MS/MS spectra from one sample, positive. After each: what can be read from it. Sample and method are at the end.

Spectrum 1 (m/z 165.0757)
+++ >50%: 69.0336 [C4H5O+ (C2H8O4 lost)]
++ 15-50%: 83.0491 [C5H7O+ (CH6O4 lost)] 85.0285 [C4H5O2+ (C2H8O3 lost)] 103.0390 [C4H7O3+ (C2H6O2 lost)] 111.0441 [C6H7O2+ (3 H2O lost)] 129.0547 [C6H9O3+ (2 H2O lost)]
+ <15%: 57.0337 [C3H5O+] 61.0285 [C2H5O2+] 71.0491 [C4H7O+ (C2H6O4 lost)] 87.0441 [C4H7O2+ (C2H6O3 lost)] 99.0441 [C5H7O2+ (CH6O3 lost)] 147.0442 147.0652 [C6H11O4+ (H2O lost)]
-> The ion is C6H13O5+. Class: Organooxygen compounds. Elutes at 9.2 min.

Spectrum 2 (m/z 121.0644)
+++ >50%: 93.0699 [C7H9+ (CO lost)]
++ 15-50%: 91.0542 [C7H7+ (CH2O lost)] 121.0648 [C8H9O+ (precursor)]
+ <15%: 95.0490 [C6H7O+ (C2H2 lost)]
-> The ion is C8H9O+. Elutes at 9.3 min.

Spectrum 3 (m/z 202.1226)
+++ >50%: 202.1227 [C13H16NO+ (precursor)]
++ 15-50%: 174.1278 [C12H16N+ (CO lost)] 187.0991 [C12H13NO+•]
+ <15%: 132.0809 [C9H10N+ (C4H6O lost)] 186.0914 [C12H12NO+ (CH4 lost)]
-> The ion is C13H16NO+. Elutes at 9.3 min.

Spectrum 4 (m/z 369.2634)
+++ >50%: 105.0699 [C8H9+]
++ 15-50%: 85.1010 [C6H13+] 109.1014 [C8H13+] 113.0958 [C7H13O+] 165.1279 [C11H17O+] 277.2176 295.2257
+ <15%: 67.0542 [C5H7+] 69.0697 [C5H9+] 83.0855 [C6H11+] 93.0698 [C7H9+] 95.0491 [C6H7O+] 95.0857 [C7H11+] 107.0854 [C8H11+] 119.0856 [C9H11+] 121.1008 [C9H13+] 123.0808 [C8H11O+] 131.0857 [C10H11+] 133.1015 [C10H13+] 147.1173 [C11H15+] 157.1013 [C12H13+] 188.8879 189.1276 [C13H17O+] 207.0661 241.9722 326.2809
-> The ion is C21H37O5+. Elutes at 9.3 min.

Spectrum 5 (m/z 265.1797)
+++ >50%: 69.0700 [C5H9+] 145.1013 [C11H13+] 149.0962 [C10H13O+] 163.1118 [C11H15O+] 201.1639 [C15H21+ (CH2O2 + H2O lost)] 219.1744 [C15H23O+ (CH2O2 lost)] 247.1693 [C16H23O2+ (H2O lost)] 265.1799 [C16H25O3+ (precursor)]
++ 15-50%: 67.0544 [C5H7+] 81.0699 [C6H9+] 93.0700 [C7H9+] 95.0856 [C7H11+] 105.0700 [C8H9+] 107.0856 [C8H11+] 109.1013 [C8H13+] 119.0856 [C9H11+] 121.1012 [C9H13+] 131.0856 [C10H11+] 133.1013 [C10H13+] 135.1169 [C10H15+] 147.1169 [C11H15+] 151.1118 [C10H15O+] 159.1169 [C12H15+] 179.1068 [C11H15O2+ (C5H10O lost)] 187.1121 [C13H15O+ (C3H10O2 lost)] 191.1065 [C12H15O2+ (C4H10O lost)] 211.1481 [C16H19+ (3 H2O lost)] 229.1587 [C16H21O+ (2 H2O lost)]
+ <15%: 79.0543 [C6H7+] 91.0543 [C7H7+] 123.0804 [C8H11O+] 137.0962 [C9H13O+] 161.1324 [C12H17+] 173.0963 187.1484 [C14H19+ (C2H6O3 lost)] 209.1172 [C12H17O3+ (C4H8 lost)]
-> The ion is C16H25O3+. Elutes at 9.4 min.
Candidates for C16H24O3 [M+H]+, with the chance of each: dinor-OPDA, CCC=CCC1C(=O)C=CC1CCCCCC(=O)O 14% | other 86%

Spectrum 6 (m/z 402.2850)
+++ >50%: 275.2005 [C18H27O2+]
++ 15-50%: 81.0699 [C6H9+] 83.0856 [C6H11+] 95.0856 [C7H11+] 109.0649 [C7H9O+] 119.0855 [C9H11+] 133.1013 [C10H13+] 147.1168 [C11H15+] 149.1326 [C11H17+] 159.1168 [C12H15+] 163.1118 [C11H15O+] 349.2374 [C21H33O4+ (2 H2O + NH3 lost)] 367.2475 [C21H35O5+ (H2O + NH3 lost)]
+ <15%: 67.0543 [C5H7+] 69.0700 [C5H9+] 91.0542 [C7H7+] 93.0700 [C7H9+] 97.0648 [C6H9O+] 105.0700 [C8H9+] 107.0855 [C8H11+] 109.1013 [C8H13+] 121.1012 [C9H13+] 123.0806 [C8H11O+] 123.1168 [C9H15+] 131.0857 [C10H11+] 135.1170 [C10H15+] 145.1011 [C11H13+] 149.0961 [C10H13O+] 163.1482 [C12H19+] 165.1275 [C11H17O+] 173.1323 [C13H17+] 175.1120 [C12H15O+] 229.1952 247.2057 257.1897 [C18H25O+] 293.2113 [C18H29O3+]
-> Ion C21H40NO6+, likely [M+NH4]+ of C21H36O6; structure open. Elutes at 9.4 min.

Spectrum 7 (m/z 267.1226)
+++ >50%: 69.0336 [C4H5O+] 121.0649 [C8H9O+]
++ 15-50%: 93.0700 [C7H9+] 119.0491 [C8H7O+]
+ <15%: 57.0339 [C3H5O+] 61.0288 [C2H5O2+] 81.0337 [C5H5O+] 83.0492 [C5H7O+] 85.0285 [C4H5O2+] 91.0393 [C3H7O3+] 105.0703 [C8H9+] 111.0446 [C6H7O2+] 129.0553 [C6H9O3+] 147.0655 [C6H11O4+]
-> The ion is C14H19O5+. Elutes at 9.4 min.
Candidates for C14H20O6 [M+H-H2O]+, with the chance of each: Cc1ccc(C2OC(CO)C(O)C(C(O)CO)O2)cc1 6% | Cc1ccc(C2OCC(O)C(C(O)C(O)CO)O2)cc1 6% | other 88%

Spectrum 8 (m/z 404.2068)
+++ >50%: 105.0699 [C8H9+]
++ 15-50%: 121.0648 [C8H9O+]
+ <15%: 69.0336 [C4H5O+] 93.0699 [C7H9+] 111.0442 [C6H7O2+] 129.0546 [C6H9O3+] 147.0652 [C6H11O4+]
-> Ion C22H30NO6+, likely [M+NH4]+ of C22H26O6; structure open. Elutes at 9.5 min.
Candidates for C22H26O6 [M+NH4]+, with the chance of each: Cc1ccc(C2OC3COC(c4ccc(C)cc4)OC3C(C(O)CO)O2)cc1 47% | Cc1ccc(C2OCC(C(O)C(O)C3COC(c4ccc(C)cc4)O3)O2)cc1 9% | Cc1ccccc1C1OC2COC(c3ccccc3C)OC2C(C(O)CO)O1 4% | Cc1ccc(C2OCC(C3OC(c4ccc(C)cc4)OC3C(O)CO)O2)cc1 3% | other 37%

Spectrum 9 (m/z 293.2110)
+++ >50%: 93.0700 [C7H9+] 107.0856 [C8H11+] 119.0856 [C9H11+] 147.1169 [C11H15+] 185.1326 275.2005 [C18H27O2+ (H2O lost)]
++ 15-50%: 57.0338 [C3H5O+] 67.0544 [C5H7+] 69.0700 [C5H9+] 79.0543 [C6H7+] 81.0700 [C6H9+] 91.0543 [C7H7+] 95.0856 [C7H11+] 105.0700 [C8H9+] 121.1012 [C9H13+] 131.0856 [C10H11+] 133.1012 [C10H13+] 145.1011 [C11H13+] 149.0962 [C10H13O+] 159.1170 [C12H15+] 161.1326 [C12H17+] 173.1321 [C13H17+] 203.1430 [C14H19O+ (C4H10O2 lost)] 219.1745 [C15H23O+ (C3H6O2 lost)] 221.1537 [C14H21O2+ (C4H8O lost)] 257.1896 [C18H25O+ (2 H2O lost)]
+ <15%: 83.0855 [C6H11+] 85.0649 [C5H9O+] 97.0647 [C6H9O+] 109.0648 [C7H9O+] 109.1012 [C8H13+] 135.1170 [C10H15+] 157.1011 [C12H13+] 175.1479 [C13H19+] 201.1634 [C15H21+ (C3H8O3 lost)] 239.1795 [C18H23+ (3 H2O lost)]
-> The ion is C18H29O3+. Elutes at 9.5 min.

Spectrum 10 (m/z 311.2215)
+++ >50%: 95.0492 [C6H7O+] 209.1172 [C12H17O3+] 223.1328 [C13H19O3+ (C5H12O lost)] 237.1121 275.2007 [C18H27O2+ (2 H2O lost)]
++ 15-50%: 83.0855 [C6H11+] 97.1013 [C7H13+] 107.0856 [C8H11+] 111.0440 [C6H7O2+] 125.0962 [C8H13O+] 145.1012 [C11H13+] 149.0962 [C10H13O+] 163.1117 [C11H15O+] 181.1224 [C11H17O2+] 293.2104 [C18H29O3+ (H2O lost)]
+ <15%: 55.0546 [C4H7+] 67.0543 [C5H7+] 81.0699 [C6H9+] 93.0699 [C7H9+] 95.0856 [C7H11+] 105.0700 [C8H9+] 109.1012 [C8H13+] 111.0806 [C7H11O+] 119.0857 [C9H11+] 121.1011 [C9H13+] 131.0856 [C10H11+] 133.1012 [C10H13+] 135.1169 [C10H15+] 147.1167 [C11H15+] 159.1169 [C12H15+] 187.1120 189.1123 [C9H17O4+] 191.1062 205.1222 255.1226 257.1901 [C18H25O+ (3 H2O lost)]
-> The ion is C18H31O4+. Elutes at 9.6 min.

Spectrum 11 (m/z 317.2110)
+++ >50%: 109.1013 [C8H13+] 119.0856 [C9H11+] 137.0962 [C9H13O+] 151.0754 [C9H11O2+]
++ 15-50%: 83.0855 [C6H11+] 93.0699 [C7H9+] 95.0491 [C6H7O+] 95.0856 [C7H11+] 107.0856 [C8H11+] 109.0649 [C7H9O+] 189.1276 [C13H17O+] 207.1378 [C13H19O2+] 317.2112 [C20H29O3+ (precursor)]
+ <15%: 67.0544 [C5H7+] 81.0699 [C6H9+] 97.0649 [C6H9O+] 105.0700 [C8H9+] 121.1012 [C9H13+] 123.0804 [C8H11O+] 131.0857 [C10H11+] 133.1012 [C10H13+] 135.0804 [C9H11O+] 145.1013 [C11H13+] 147.1170 [C11H15+] 149.0961 [C10H13O+] 153.0548 [C8H9O3+] 157.1015 [C12H13+] 159.1166 [C12H15+] 161.0963 [C11H13O+] 163.1120 [C11H15O+] 165.0912 [C10H13O2+] 171.1170 [C13H15+] 233.1540 [C15H21O2+ (C5H8O lost)] 237.1473 243.1376 [C16H19O2+ (C4H10O lost)] 299.2010 [C20H27O2+ (H2O lost)]
-> Ion C20H29O3+, likely [M+H]+ of C20H28O3; structure open. Elutes at 9.6 min.
Candidates for C20H28O3 [M+H]+, with the chance of each: hydroxyretinoate, CC(C=CC1=C(C)C(O)CCC1(C)C)=CC=CC(C)=CC(=O)O 18% | CC(C=CC1=C(C)C(=O)C(O)CC1(C)C)=CC=CC(C)=CCO 7% | CC(C=CC=C(C)C=CC(=O)C1(C)CC(O)CC1(C)C)=CC=O 5% | CC(C=CC=C(C)C=CC12OC1(C)CC(O)CC2(C)C)=CC=O (in silico) 3% | other 67%

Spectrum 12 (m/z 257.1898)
+++ >50%: 121.1012 [C9H13+] 135.0805 [C9H11O+]
++ 15-50%: 93.0699 [C7H9+] 107.0856 [C8H11+] 119.0856 [C9H11+] 157.1011 [C12H13+] 173.1325 [C13H17+ (C5H8O lost)] 199.1482 [C15H19+ (C3H6O lost)] 257.1900 [C18H25O+ (precursor)]
+ <15%: 71.0492 [C4H7O+] 79.0541 [C6H7+] 81.0699 [C6H9+] 95.0492 [C6H7O+] 95.0855 [C7H11+] 105.0699 [C8H9+] 109.0650 [C7H9O+] 109.1012 [C8H13+] 111.0806 [C7H11O+] 131.0858 [C10H11+] 133.1011 [C10H13+] 135.1166 [C10H15+] 137.0962 [C9H13O+] 143.0855 [C11H11+] 145.1011 [C11H13+] 149.0959 [C10H13O+] 159.1170 [C12H15+ (C6H10O lost)] 163.1118 [C11H15O+ (C7H10 lost)] 169.1012 [C13H13+ (C5H12O lost)] 171.1168 [C13H15+ (C5H10O lost)] 183.1170 [C14H15+ (C4H10O lost)] 189.1272 [C13H17O+ (C5H8 lost)] 197.1326 [C15H17+ (C3H8O lost)] 201.1273 [C14H17O+ (C4H8 lost)] 213.1641 [C16H21+ (C2H4O lost)] 215.1795 [C16H23+ (C2H2O lost)] 239.1795 [C18H23+ (H2O lost)]
-> The ion is C18H25O+. Class: Prenol lipids. Elutes at 9.6 min.

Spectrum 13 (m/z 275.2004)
+++ >50%: 93.0700 [C7H9+] 95.0856 [C7H11+] 121.1012 [C9H13+] 135.0805 [C9H11O+] 137.0962 [C9H13O+] 173.1325 [C13H17+]
++ 15-50%: 71.0493 [C4H7O+] 107.0856 [C8H11+] 109.0649 [C7H9O+] 109.1013 [C8H13+] 111.0805 [C7H11O+] 119.0856 [C9H11+] 131.0856 [C10H11+] 133.1012 [C10H13+] 145.1011 [C11H13+] 157.1012 [C12H13+] 159.1169 [C12H15+] 171.1167 [C13H15+] 183.1170 199.1481 [C15H19+ (C3H8O2 lost)] 275.2007 [C18H27O2+ (precursor)]
+ <15%: 81.0699 [C6H9+] 85.0648 [C5H9O+] 95.0493 [C6H7O+] 105.0699 [C8H9+] 135.1166 [C10H15+] 143.0855 [C11H11+] 147.1171 [C11H15+] 175.1118 [C12H15O+] 191.1433 [C13H19O+ (C5H8O lost)] 197.1325 [C15H17+ (C3H10O2 lost)] 201.1276 [C14H17O+ (C4H10O lost)] 213.1640 [C16H21+ (C2H6O2 lost)] 215.1793 [C16H23+ (C2H4O2 lost)] 239.1791 [C18H23+ (2 H2O lost)] 257.1901 [C18H25O+ (H2O lost)]
-> The ion is C18H27O2+. Class: Prenol lipids. Possibly an in-source product of scan 10. Elutes at 9.6 min.

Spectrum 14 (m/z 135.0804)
+++ >50%: 107.0856 [C8H11+ (CO lost)] 135.0805 [C9H11O+ (precursor)]
++ 15-50%: 79.0543 [C6H7+ (C3H4O lost)] 91.0543 [C7H7+ (C2H4O lost)] 105.0699 [C8H9+ (CH2O lost)] 117.0699 [C9H9+ (H2O lost)]
+ <15%: 55.0180 [C3H3O+ (C6H8 lost)] 69.0335 [C4H5O+ (C5H6 lost)] 71.0291 93.0700 [C7H9+ (C2H2O lost)] 109.0650 [C7H9O+ (C2H2 lost)] 115.0543 119.0602
-> The ion is C9H11O+. Elutes at 9.7 min.

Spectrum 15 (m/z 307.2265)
+++ >50%: 67.0544 [C5H7+] 81.0699 [C6H9+] 93.0699 [C7H9+] 95.0857 [C7H11+] 109.1011 [C8H13+] 121.1012 [C9H13+] 135.1168 [C10H15+] 149.1327 [C11H17+] 215.1796 [C16H23+ (C3H8O3 lost)] 307.2267 [C19H31O3+ (precursor)]
++ 15-50%: 57.0339 [C3H5O+] 69.0700 [C5H9+] 79.0543 [C6H7+] 91.0544 [C7H7+] 107.0854 [C8H11+] 111.0441 [C6H7O2+] 119.0856 [C9H11+] 123.1168 [C9H15+] 129.0548 [C6H9O3+] 131.0856 [C10H11+] 133.1012 [C10H13+] 145.1014 [C11H13+] 147.1171 [C11H15+] 159.1167 [C12H15+] 173.1325 [C13H17+] 187.1486 [C14H19+] 191.1794 [C14H23+] 233.1894 [C16H25O+ (C3H6O2 lost)]
+ <15%: 83.0856 [C6H11+] 97.0647 [C6H9O+] 103.0390 [C4H7O3+] 105.0699 [C8H9+] 117.0704 [C9H9+] 155.0705 [C8H11O3+] 163.1112 [C11H15O+] 189.1641 [C14H21+]
-> The ion is C19H31O3+. Elutes at 9.7 min.

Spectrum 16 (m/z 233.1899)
+++ >50%: 135.1169 [C10H15+ (C6H10O lost)] 215.1796 [C16H23+ (H2O lost)] 233.1899 [C16H25O+ (precursor)]
++ 15-50%: 93.0700 [C7H9+] 121.1011 [C9H13+] 149.1326 [C11H17+ (C5H8O lost)]
+ <15%: 67.0543 [C5H7+] 79.0542 [C6H7+] 81.0699 [C6H9+] 85.0648 [C5H9O+] 95.0855 [C7H11+] 97.0649 [C6H9O+] 107.0856 [C8H11+] 109.1012 [C8H13+] 117.0699 [C9H9+] 119.0853 [C9H11+] 131.0852 [C10H11+] 133.1012 [C10H13+] 145.1012 [C11H13+ (C5H12O lost)] 147.1167 [C11H15+ (C5H10O lost)] 159.1173 [C12H15+ (C4H10O lost)] 161.1320 [C12H17+ (C4H8O lost)] 173.1324 [C13H17+ (C3H8O lost)] 187.1122
-> The ion is C16H25O+. Elutes at 9.7 min.

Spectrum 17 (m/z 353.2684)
+++ >50%: 81.0700 [C6H9+] 95.0856 [C7H11+] 261.2214 [C18H29O+ (C3H8O3 lost)]
++ 15-50%: 67.0544 [C5H7+] 93.0699 [C7H9+] 107.0856 [C8H11+] 109.1013 [C8H13+] 121.1012 [C9H13+] 123.1169 [C9H15+] 131.0857 [C10H11+] 133.1012 [C10H13+] 135.1169 [C10H15+] 145.1012 [C11H13+] 147.1169 [C11H15+] 149.1326 [C11H17+] 159.1169 [C12H15+] 161.1325 [C12H17+] 163.1482 [C12H19+] 173.1326 [C13H17+] 187.1482 [C14H19+] 243.2108 [C18H27+]
+ <15%: 69.0700 [C5H9+] 79.0543 [C6H7+] 83.0855 [C6H11+] 91.0543 [C7H7+] 97.1012 [C7H13+] 105.0700 [C8H9+] 117.0698 [C9H9+] 119.0857 [C9H11+] 137.1326 [C10H17+] 175.1482 [C13H19+] 177.1638 [C13H21+] 201.1637 233.2260 [C17H29+] 279.2321 [C18H31O2+ (C3H6O2 lost)] 335.2581 [C21H35O3+ (H2O lost)]
-> Lipid MG 18:3 (C21H36O4, [M+H]+); chains and positions are not fixed. Elutes at 9.8 min.

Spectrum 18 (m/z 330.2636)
+++ >50%: 125.0962 [C8H13O+] 189.1122 [C9H17O4+]
++ 15-50%: 97.1013 [C7H13+] 171.1018 [C9H15O3+] 277.2162 [C18H29O2+ (2 H2O + NH3 lost)]
+ <15%: 67.0543 [C5H7+] 81.0698 [C6H9+] 83.0856 [C6H11+] 107.0856 [C8H11+] 109.1014 [C8H13+] 135.0806 [C9H11O+] 143.1066 [C8H15O2+] 149.1326 [C11H17+] 151.1120 [C10H15O+] 153.0911 [C9H13O2+] 259.2050 [C18H27O+ (H9NO3 lost)]
-> The ion is C18H36NO4+. Class: Fatty Acyls. Elutes at 9.8 min.

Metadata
Organism or sample type: Arabidopsis thaliana
Mass spectrometer: Q Exactive
Genotype: tt4-2 mutant expressing kava SPS2
Project: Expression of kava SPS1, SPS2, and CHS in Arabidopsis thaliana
